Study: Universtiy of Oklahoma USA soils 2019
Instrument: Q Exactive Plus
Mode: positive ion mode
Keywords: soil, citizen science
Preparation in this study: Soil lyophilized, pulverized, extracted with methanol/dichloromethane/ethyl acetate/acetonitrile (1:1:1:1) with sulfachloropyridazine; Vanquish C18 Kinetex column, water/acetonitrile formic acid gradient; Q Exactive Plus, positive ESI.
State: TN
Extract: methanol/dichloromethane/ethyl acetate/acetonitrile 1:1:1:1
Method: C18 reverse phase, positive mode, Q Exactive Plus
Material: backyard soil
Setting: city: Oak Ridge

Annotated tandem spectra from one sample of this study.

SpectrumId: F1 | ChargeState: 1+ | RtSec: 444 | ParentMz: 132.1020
132.1022   2 (C6H14NO2+ precursor)
122.0193   27
99.0035   12
86.0968   100 (C5H12N+ (loss of CH2O2))
69.0705   6 (C5H9+ (loss of CH5NO2))
$$$$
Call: Ion C6H14NO2+, likely [M+H]+ of C6H13NO2; structure open. Estimated probability 0.98.
Chance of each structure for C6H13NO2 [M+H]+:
- 0.30 Leucine, CC(C)CC(N)C(=O)O
- 0.13 Isoleucine, CCC(C)C(N)C(=O)O
- 0.03 Norleucine, CCCCC(N)C(=O)O
- 0.54 none of these

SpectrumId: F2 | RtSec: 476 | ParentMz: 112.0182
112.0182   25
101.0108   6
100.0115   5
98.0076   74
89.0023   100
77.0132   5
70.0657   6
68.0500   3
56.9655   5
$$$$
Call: No annotation.

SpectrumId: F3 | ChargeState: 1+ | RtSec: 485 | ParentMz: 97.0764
97.0763   100 (C5H9N2+ precursor)
70.0657   2 (C4H8N+ (loss of HCN))
69.0453   4 (C3H5N2+ (loss of C2H4))
56.0502   15 (C3H6N+ (loss of C2H3N))
$$$$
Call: Composition C5H9N2+; not identified further. Class: Azoles. Estimated probability 1.00.

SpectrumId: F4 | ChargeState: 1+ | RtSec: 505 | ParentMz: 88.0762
88.0760   100 (C4H10NO+ precursor)
71.0134   2
70.0657   34 (C4H8N+ (loss of H2O))
60.0449   2 (C2H6NO+ (loss of C2H4))
53.9271   2
$$$$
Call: Ion C4H10NO+, likely [M+H]+ of C4H9NO; structure open. Estimated probability 0.96.
Chance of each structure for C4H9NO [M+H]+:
- 0.32 2-(1-Aziridinyl)ethanol, OCCN1CC1
- 0.06 pyrrolidin-3-ol, OC1CCNC1
- 0.05 3-aminobutan-2-one, CC(=O)C(C)N
- 0.57 none of these

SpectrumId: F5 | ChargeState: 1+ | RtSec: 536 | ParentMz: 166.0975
166.0970   38 (C8H12N3O+ precursor)
149.0821   4
149.0705   4 (C8H9N2O+ (loss of NH3))
148.0863   4 (C8H10N3+ (loss of H2O))
125.0821   15
125.0708   8 (C6H9N2O+ (loss of C2H3N))
124.0870   100 (C6H10N3+ (loss of C2H2O))
120.0816   7
108.0636   3
107.0602   3
84.0449   5 (C4H6NO+ (loss of C4H6N2))
83.0607   7 (C4H7N2+ (loss of C4H5NO))
$$$$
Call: Ion C8H12N3O+, likely [M+H]+ of C8H11N3O; structure open. Estimated probability 0.88.
Chance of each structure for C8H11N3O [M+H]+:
- 0.09 N-(2,5-dimethylpyrimidin-4-yl)acetamide, CC(=O)Nc1nc(C)ncc1C (in silico)
- 0.04 CC(=O)Nc1cnc(C)nc1C (in silico)
- 0.04 CC(=O)Nc1nc(C)cnc1C (in silico)
- 0.83 none of these

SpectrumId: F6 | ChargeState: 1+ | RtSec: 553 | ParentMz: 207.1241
207.1241   52 (C10H15N4O+ precursor)
184.0012   6
166.0972   24 (C8H12N3O+ (loss of C2H3N))
165.9904   5
165.1134   100 (C8H13N4+ (loss of C2H2O))
156.9908   20
149.0703   4
148.0869   45 (C8H10N3+ (loss of C2H5NO))
133.9747   15
124.0869   46 (C6H10N3+ (loss of C4H5NO))
116.9722   15
115.9642   76
84.0448   4 (C4H6NO+)
83.0607   51 (C4H7N2+)
80.9481   6
74.9384   3
73.0653   9 (C4H9O+)
66.0346   13 (C4H4N+)
59.0495   4
50.0619   4
$$$$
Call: Composition C10H15N4O+; not identified further. Estimated probability 0.95.

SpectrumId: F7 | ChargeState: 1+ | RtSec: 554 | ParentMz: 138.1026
138.1023   100 (C7H12N3+ precursor)
121.0763   3 (C7H9N2+ (loss of NH3))
110.0716   5 (C5H8N3+ (loss of C2H4))
97.0763   13 (C5H9N2+ (loss of C2H3N))
97.0400   3
89.9328   3
83.0611   3 (C4H7N2+ (loss of C3H5N))
80.0500   3 (C5H6N+ (loss of C2H6N2))
70.0656   3 (C4H8N+ (loss of C3H4N2))
69.0453   7 (C3H5N2+ (loss of C4H7N))
56.9396   3
56.0502   22 (C3H6N+ (loss of C4H6N2))
$$$$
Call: Composition C7H12N3+; not identified further. Estimated probability 1.00.

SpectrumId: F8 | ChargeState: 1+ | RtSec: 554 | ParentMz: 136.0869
136.0866   100 (C7H10N3+ precursor)
118.0651   4
109.0762   44 (C6H9N2+ (loss of HCN))
109.0110   5
108.0566   2 (C5H6N3+ (loss of C2H4))
102.8718   2
96.0686   22
95.0607   22 (C5H7N2+ (loss of C2H3N))
91.0546   15
68.0500   13 (C4H6N+ (loss of C3H4N2))
62.0450   2
54.0345   4 (C3H4N+ (loss of C4H6N2))
$$$$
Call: Composition C7H10N3+; not identified further. Estimated probability 1.00.

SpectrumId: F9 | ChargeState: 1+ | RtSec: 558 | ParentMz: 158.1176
158.1171   48 (C8H16NO2+ precursor)
130.1231   4
112.1122   100 (C7H14N+ (loss of CH2O2))
112.0758   4 (C6H10NO+ (loss of C2H6O))
102.0915   55 (C5H12NO+ (loss of C3H4O))
102.0551   30 (C4H8NO2+ (loss of C4H8))
99.0556   6
88.0766   5 (C4H10NO+ (loss of C4H6O))
87.0555   31
86.0968   80 (C5H12N+ (loss of C3H4O2))
70.0658   7 (C4H8N+ (loss of C4H8O2))
69.0704   24 (C5H9+ (loss of C3H7NO2))
63.0185   4
58.0658   4 (C3H8N+)
57.0705   24 (C4H9+)
56.0502   35 (C3H6N+)
$$$$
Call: Ion C8H16NO2+, likely [M+H]+ of C8H15NO2; structure open. Estimated probability 0.93.

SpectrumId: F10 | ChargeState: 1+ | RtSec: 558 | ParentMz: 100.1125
100.1125   59 (C6H14N+ precursor)
83.0860   100 (C6H11+ (loss of NH3))
83.0243   7
82.0656   12
72.0813   11 (C4H10N+ (loss of C2H4))
72.0688   11
72.0450   10
69.0341   9
59.0611   31
58.0657   38 (C3H8N+ (loss of C3H6))
58.0532   19
58.0294   21
57.0455   9
56.0501   10 (C3H6N+ (loss of C3H8))
55.0550   69 (C4H7+ (loss of C2H7N))
$$$$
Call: Ion C6H14N+, likely [M+H]+ of C6H13N; structure open. Estimated probability 0.96.

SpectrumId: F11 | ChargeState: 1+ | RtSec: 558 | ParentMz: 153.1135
153.1132   100 (C7H13N4+ precursor)
140.9760   3
136.0871   18 (C7H10N3+ (loss of NH3))
135.9700   9
126.1026   4 (C6H12N3+ (loss of HCN))
125.0820   5 (C5H9N4+ (loss of C2H4))
117.9598   18
115.9645   5
112.0870   81 (C5H10N3+ (loss of C2H3N))
112.0181   70
111.0919   16 (C6H11N2+ (loss of CH2N2))
111.0792   13
111.0666   7 (C4H7N4+ (loss of C3H6))
111.0204   5
110.0716   28 (C5H8N3+ (loss of C2H5N))
107.0606   4 (C6H7N2+ (loss of CH6N2))
100.0142   5
98.0076   32
97.0761   3
95.0607   13 (C5H7N2+ (loss of C2H6N2))
89.0023   46
88.0046   10
85.0763   12 (C4H9N2+ (loss of C3H4N2))
72.0812   4 (C4H10N+ (loss of C3H3N3))
71.0607   5 (C3H7N2+ (loss of C4H6N2))
70.0657   19 (C4H8N+ (loss of C3H5N3))
69.0453   4 (C3H5N2+ (loss of C4H8N2))
68.0501   5 (C4H6N+ (loss of C3H7N3))
$$$$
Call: Composition C7H13N4+; not identified further. Estimated probability 0.97.

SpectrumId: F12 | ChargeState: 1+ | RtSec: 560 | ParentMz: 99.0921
99.0920   51 (C5H11N2+ precursor)
84.8745   4
82.0655   100 (C5H8N+ (loss of NH3))
82.0292   5
81.0453   43
72.0448   28
71.0610   6 (C3H7N2+ (loss of C2H4))
70.0656   4
58.0684   4
58.0658   25 (C3H8N+ (loss of C2H3N))
58.0294   37
57.0454   25 (C2H5N2+ (loss of C3H6))
56.0502   98 (C3H6N+ (loss of C2H5N))
55.0550   4
54.0344   6 (C3H4N+ (loss of C2H7N))
$$$$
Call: Composition C5H11N2+; not identified further. Estimated probability 0.99.
